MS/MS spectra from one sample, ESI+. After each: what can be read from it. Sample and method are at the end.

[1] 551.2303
105.0651 16 C3H9N2O2+
140.0699 16 C7H10NO2+
171.0756 11 C7H11N2O3+
181.0599 16 C8H9N2O3+
185.0909 14 C8H13N2O3+
199.0702 22 C8H11N2O4+
203.1014 87 C8H15N2O4+
216.0969 100 C8H14N3O4+
217.0815 43
231.0962 73 C9H15N2O5+
234.1069 20 C8H16N3O5+
257.0750 13 C10H13N2O6+
286.1018 13 C11H16N3O6+
300.1211 13 C17H18NO4+
303.1311 15
304.1136 23 C11H18N3O7+
318.1287 12 C12H20N3O7+
321.1387 15 C11H21N4O7+
Which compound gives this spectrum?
Likely formula C20H34N6O12 ([M+H]+, ion C20H35N6O12+). Likely class: Carboxylic acids and derivatives. RT 1.0 min.
Possible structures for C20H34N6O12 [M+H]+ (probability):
CC(O)C(N)C(=O)NC(CCC(=O)O)C(=O)NC(CO)C(=O)NC(CCC(N)=O)C(=O)NC(CO)C(=O)O (in silico), p=15%
something else, p=85%

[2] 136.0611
109.0523 4
112.0519 1
119.0346 100 C5H3N4+
120.0368 9
136.0610 96 precursor
What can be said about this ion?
Ion formula C5H6N5+; adduct and structure open. RT 1.1 min.

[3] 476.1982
102.0568 3
127.0856 6 C6H11N2O+
129.1010 5 C6H13N2O+
133.0611 11 C4H9N2O3+
142.0867 7 C7H12NO2+
169.0962 4 C8H13N2O2+
181.0603 10 C8H9N2O3+
182.0460 4
187.1069 100 C8H15N2O3+
188.1091 6
199.0691 5
201.1207 3
209.0534 5
215.1007 14
226.0828 4
227.0668 41 C9H11N2O5+
228.0692 4
244.0917 24 C9H14N3O5+
Annotation?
Ion formula C18H30N5O10+; adduct and structure open. Likely class: Polypeptides. RT 1.7 min.

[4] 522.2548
120.0805 6 C8H10N+
129.1012 5 C6H13N2O+
132.1006 3
136.0749 25 C8H10NO+
143.0806 26 C6H11N2O2+
143.1173 4
155.0806 6 C7H11N2O2+
171.0757 48 C7H11N2O3+
172.0797 5
183.1469 3
189.0856 5 C7H13N2O4+
189.1221 17 C8H17N2O3+
193.0959 24 C10H13N2O2+
194.0989 3
226.1180 3
244.1640 5 C11H22N3O3+
302.1698 100 C13H24N3O5+
303.1727 15
What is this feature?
Likely formula C24H35N5O8 ([M+H]+, ion C24H36N5O8+). RT 4.2 min.

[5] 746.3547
147.1123 7 C6H15N2O2+
217.1326 39 C13H17N2O+
226.1541 15 C11H20N3O2+
233.0942 6
244.1647 100 C11H22N3O3+
245.1276 10 C14H17N2O2+
245.1680 10
259.0739 8
261.0897 13
358.1425 7
391.2330 6
475.2001 6
488.2857 32
489.2890 7
682.3557 37
683.3591 15
730.3596 6
746.3547 61 precursor
Identity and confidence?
Likely formula C35H51N7O9S ([M+H]+, ion C35H52N7O9S+). Likely class: Polypeptides. RT 4.1 min.
Possible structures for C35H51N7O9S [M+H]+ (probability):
CS(=O)CCC(NC(=O)C1CCC(=O)N1)C(=O)N1CCCC1C(=O)NC(Cc1ccccc1)C(=O)N1CCCC1C(=O)NC(CCCCN)C(=O)O (in silico), p=20%
something else, p=80%

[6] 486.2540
110.0705 5 C5H8N3+
131.1172 23 C6H15N2O+
143.1174 4 C7H15N2O+
147.0721 5
148.0613 5 C6H6N5+
155.0801 6 C7H11N2O2+
167.0808 4
171.0757 11 C7H11N2O3+
181.0989 5
182.1061 4
208.0976 10 C14H12N2+•
225.1234 4 C11H17N2O3+
225.1695 7 C11H21N4O+
242.1504 8
245.1122 100 C10H17N2O5+
246.1180 5
247.1290 4 C10H19N2O5+
471.2869 4
What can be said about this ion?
Likely formula C21H35N5O8 ([M+H]+, ion C21H36N5O8+). RT 2.8 min.

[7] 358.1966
110.0699 11 C5H8N3+
118.0895 8
129.1019 56 C6H13N2O+
130.1024 7
143.1171 22 C7H15N2O+
173.0904 18 C7H13N2O3+
183.1476 66 C10H19N2O+
184.1524 8
185.1028 16
189.0866 100 C7H13N2O4+
210.1599 10 C11H20N3O+
211.1451 12
237.1324 14 C10H21O6+
243.1678 9
244.1271 18 C10H18N3O4+
254.1590 10 C10H24NO6+
260.1972 9
261.1396 10
What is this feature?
Likely formula C16H27N3O6 ([M+H]+, ion C16H28N3O6+). RT 2.4 min.

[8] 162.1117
100.0542 3
100.1089 3
102.0907 96 C5H12NO+
103.0388 95 C4H7O3+
103.0705 3
103.0941 12
104.0427 4
110.0721 11
110.0935 3
116.0675 3
140.0912 3
147.0434 3
148.0842 3
150.0749 3
157.1146 3
162.1106 100 precursor
What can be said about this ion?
Ion formula C7H16NO3+; adduct and structure open. RT 1.0 min.

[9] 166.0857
102.0469 2
103.0541 67 C8H7+
104.0573 6
107.0486 1
118.0653 1
119.0722 2
120.0802 100 C8H10N+
121.0838 10
What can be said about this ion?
Ion formula C9H12NO2+; adduct and structure open. Likely class: Carboxylic acids and derivatives. RT 2.5 min.

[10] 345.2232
115.0859 16 C5H11N2O+
116.0704 20 C5H10NO2+
127.0872 30 C6H11N2O+
129.1017 35 C6H13N2O+
130.0499 28 C5H8NO3+
143.1176 90 C7H15N2O+
147.0759 35 C5H11N2O3+
155.0803 40 C7H11N2O2+
158.0926 42 C6H12N3O2+
169.1068 15 C7H13N4O+
171.1115 19 C8H15N2O2+
175.1189 100 C6H15N4O2+
187.1073 78 C8H15N2O3+
217.0822 23
217.1191 29 C12H15N3O+•
234.1087 21
271.1762 19 C12H23N4O3+
345.2242 52 precursor
Annotation?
Likely formula C14H28N6O4 ([M+H]+, ion C14H29N6O4+). Likely class: Polypeptides. RT 1.2 min.

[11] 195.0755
98.0617 13
103.0551 6
107.0503 9
110.0697 39
115.0538 19
117.0549 7 C5H9O3+
120.0800 18 C8H10N+
124.1138 8
125.0705 100 C6H9N2O+
126.0745 9
130.0662 10
132.0792 10
135.0431 15 C8H7O2+
136.0775 6
142.0636 12
153.0647 11 C7H9N2O2+
154.0731 10
170.0607 13
What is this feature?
Ion formula C9H11N2O3+; adduct and structure open. RT 2.0 min.

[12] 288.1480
110.0686 4
111.0564 3
112.0877 3
125.0691 6
129.0993 3
153.0648 11 C7H9N2O2+
153.1011 13 C8H13N2O+
163.0856 18 C9H11N2O+
175.1175 2
181.0962 100 C9H13N2O2+
182.1005 11
201.1055 7 C9H17N2OS+
228.1152 4
229.0996 72 C10H17N2O2S+
230.1034 7
231.0976 3
271.1221 6 C11H19N4O2S+
288.1472 14 precursor
Identity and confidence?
Likely formula C11H21N5O2S ([M+H]+, ion C11H22N5O2S+). RT 1.8 min.
Possible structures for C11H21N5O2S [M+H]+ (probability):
CSCCC1NC(=O)C(CCCNC(=N)N)NC1=O (in silico), p=20%
something else, p=80%

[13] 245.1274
130.0643 10 C9H8N+
144.0807 9 C10H10N+
146.0590 7 C9H8NO+
157.0876 22 C11H11N+•
158.0929 9
167.0722 30 C12H9N+•
168.0791 38 C12H10N+
169.0853 8
170.0943 22
171.1031 34 C12H13N+•
172.1110 76 C12H14N+
173.1124 18
182.0953 100 C13H12N+
183.0977 18
184.1087 5
188.0686 6
210.0916 7 C14H12NO+
228.1019 15 C14H14NO2+
Annotation?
Ion formula C14H17N2O2+; adduct and structure open. RT 4.7 min.

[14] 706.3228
195.1119 4 C10H15N2O2+
213.1225 7 C10H17N2O3+
216.0974 4
217.0815 4
226.1174 8 C10H16N3O3+
229.1530 4 C11H21N2O3+
234.1081 4
244.1285 5
251.1207 9 C13H19N2OS+
279.1155 7
298.1743 5 C14H24N3O4+
323.1698 6
331.1602 22 C13H23N4O6+
341.1815 5
397.2422 6
428.2126 100
429.2150 21
496.3106 7
Identity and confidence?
Likely formula C32H47N7O9S ([M+H]+, ion C32H48N7O9S+). Likely class: Polypeptides. RT 4.3 min.
Possible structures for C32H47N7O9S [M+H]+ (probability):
CSCCC(N)C(=O)NC(Cc1ccccc1)C(=O)N1CCCC1C(=O)N1CCCC1C(=O)NC(CCC(N)=O)C(=O)NC(CO)C(=O)O (in silico), p=21%
something else, p=79%

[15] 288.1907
103.0543 16 C8H7+
110.0702 38 C5H8N3+
116.0713 10
118.0862 50 C5H12NO2+
120.0799 66 C8H10N+
129.1017 100 C6H13N2O+
130.1036 11
136.0747 10 C8H10NO+
143.1173 16 C7H15N2O+
157.0986 8
158.0927 10 C6H12N3O2+
171.1108 11
175.1103 39 C12H15O+
183.1475 9 C10H19N2O+
185.1028 12
195.1163 8
215.1398 13 C13H17N3+•
228.1706 8 C11H22N3O2+
What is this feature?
Likely formula C13H25N3O4 ([M+H]+, ion C13H26N3O4+). RT 3.9 min.

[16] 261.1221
103.0538 7 C8H7+
114.0546 20 C5H8NO2+
120.0800 100 C8H10N+
121.0835 9
126.0443 3
130.0656 5
131.0499 3
141.0661 3
148.0759 3
152.0595 2
169.0594 7
170.0680 76 C7H10N2O3+•
170.0935 12
171.0707 6
187.1220 3 C12H15N2+
215.1151 3
233.1282 10 C13H17N2O2+
261.1215 21 precursor
Which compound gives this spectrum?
Level 3: C14H16N2O3 | [M+H]+ | cyclo(Phe-4-Hyp) or isomer | C(c1ccccc1)C1NC(=O)C2CC(O)CN2C1=O. Compound class: Organic acids and derivatives / Carboxylic acids and derivatives. RT 4.7 min.

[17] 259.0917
95.0589 12
102.0553 58 C4H8NO2+
110.0723 60
120.0816 52
122.0633 12
127.0844 11
129.1002 50
130.0487 100 C5H8NO3+
130.0851 13 C6H12NO2+
136.0752 14 C8H10NO+
140.0788 15
143.0801 11 C6H11N2O2+
147.1102 14
148.0595 42 C5H10NO4+
156.0757 16
158.0935 10
170.0594 16
195.0770 13 C9H11N2O3+
Which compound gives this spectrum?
Ion formula C10H15N2O6+; adduct and structure open. RT 3.3 min.

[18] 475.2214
127.0863 4 C6H11N2O+
129.1005 3
153.0649 4
155.0808 5 C7H11N2O2+
159.0587 4
171.0758 31 C7H11N2O3+
183.1483 9 C10H19N2O+
197.1267 5 C10H17N2O2+
215.1384 18 C10H19N2O3+
217.1332 3
219.0787 20
229.1540 100 C11H21N2O3+
230.1563 12
231.1676 4
243.1320 13 C11H19N2O4+
244.1338 3
263.1374 6 C14H19N2O3+
320.1599 3
Identity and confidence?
Likely formula C20H34N4O7S ([M+H]+, ion C20H35N4O7S+). RT 4.5 min.
Possible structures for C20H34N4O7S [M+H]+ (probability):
CCC(C)C(NC(=O)C1CCCN1C(=O)C(CCSC)NC(=O)C(N)CC(=O)O)C(=O)O (in silico), p=12%
CSCCC(NC(=O)C(N)CC(=O)O)C(=O)N1CCCC1C(=O)NC(CC(C)C)C(=O)O (in silico), p=4%
something else, p=84%

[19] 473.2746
110.0715 1
116.0694 1
120.0802 6 C8H10N+
183.1483 8 C10H19N2O+
201.1167 2
211.1428 2
217.1325 38 C13H17N2O+
218.1357 6
229.1536 100 C11H21N2O3+
230.1572 12
231.1576 1
245.1271 9 C14H17N2O2+
246.1305 1
263.1390 2
342.1835 2
376.2209 4
473.2749 1 precursor
Annotation?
Likely formula C25H36N4O5 ([M+H]+, ion C25H37N4O5+). Likely class: Polypeptides. RT 4.8 min.
Possible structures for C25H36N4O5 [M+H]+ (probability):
CCC(C)C(NC(=O)C1CCCN1C(=O)C(Cc1ccccc1)NC(=O)C1CCCN1)C(=O)O (in silico), p=19%
CC(C)CC(NC(=O)C1CCCN1C(=O)C(Cc1ccccc1)NC(=O)C1CCCN1)C(=O)O (in silico), p=3%
something else, p=78%

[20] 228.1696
99.0911 24 C5H11N2+
110.0711 29 C5H8N3+
112.0760 24 C6H10NO+
113.0323 8
120.0808 9 C8H10N+
127.0860 59 C6H11N2O+
128.0872 8
129.1017 11 C6H13N2O+
138.1271 26 C9H16N+
141.1040 10
156.0861 16
158.0915 9 C6H12N3O2+
175.1174 23
176.1181 7
183.1483 53 C10H19N2O+
211.1430 100 C11H19N2O2+
212.1444 13
228.1684 9 precursor
Best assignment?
Ion formula C11H22N3O2+; adduct and structure open. RT 1.6 min.

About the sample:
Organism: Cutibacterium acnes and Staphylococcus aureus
Instrument: maXis
Preparation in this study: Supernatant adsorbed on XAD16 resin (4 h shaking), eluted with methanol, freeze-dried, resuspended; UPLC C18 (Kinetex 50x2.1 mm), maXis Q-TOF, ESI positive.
Strain: KPA171202 and JE2
Setting: anaerobic culture
Material: culture supernatant XAD16 extract
Method: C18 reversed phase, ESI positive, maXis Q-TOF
Treatment: coculture
Medium: BHI liquid medium
Dataset: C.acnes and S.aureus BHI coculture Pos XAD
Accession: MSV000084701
